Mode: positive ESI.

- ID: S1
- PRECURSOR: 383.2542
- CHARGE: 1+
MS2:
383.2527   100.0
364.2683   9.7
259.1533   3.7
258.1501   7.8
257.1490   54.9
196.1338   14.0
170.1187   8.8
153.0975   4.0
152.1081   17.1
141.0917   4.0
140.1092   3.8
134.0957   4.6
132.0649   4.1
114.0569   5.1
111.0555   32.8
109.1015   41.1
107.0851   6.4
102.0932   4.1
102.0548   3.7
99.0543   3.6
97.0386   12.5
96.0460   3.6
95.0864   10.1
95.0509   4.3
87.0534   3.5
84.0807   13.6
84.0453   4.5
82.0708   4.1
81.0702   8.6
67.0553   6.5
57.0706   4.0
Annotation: Ion formula C20H35N2O5+; adduct and structure open. This ion alone may not settle the call. tR 427 s.
Assigned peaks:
- m/z 383.2527 C20H35N2O5+ (precursor)
- m/z 257.1490 C12H21N2O4+
- m/z 196.1338 C11H18NO2+
- m/z 141.0917 C8H13O2+
- m/z 134.0957 C9H12N+
- m/z 132.0649 C5H10NO3+
- m/z 111.0555 C5H7N2O+
- m/z 109.1015 C8H13+
- m/z 107.0851 C8H11+
- m/z 102.0548 C4H8NO2+
- m/z 99.0543 C4H7N2O+
- m/z 95.0864 C7H11+
- m/z 84.0807 C5H10N+
- m/z 84.0453 C4H6NO+
- m/z 81.0702 C6H9+
- m/z 57.0706 C4H9+

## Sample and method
Sample origin: Streptomyces sp. BRA-346
Acquired on: ESI-qQTOF Impact II
Study design: Streptomyces sp. BRA-346 was cultured in A1 medium with or without chemical elicitors to induce epoxyketone peptide production. Crude ethyl acetate extracts and 50% methanol C8 fractions were compared by UPLC-MS/MS and molecular networking.
Treatment: sodium butyrate
Dose: 50 uM
Medium: A1 medium
Data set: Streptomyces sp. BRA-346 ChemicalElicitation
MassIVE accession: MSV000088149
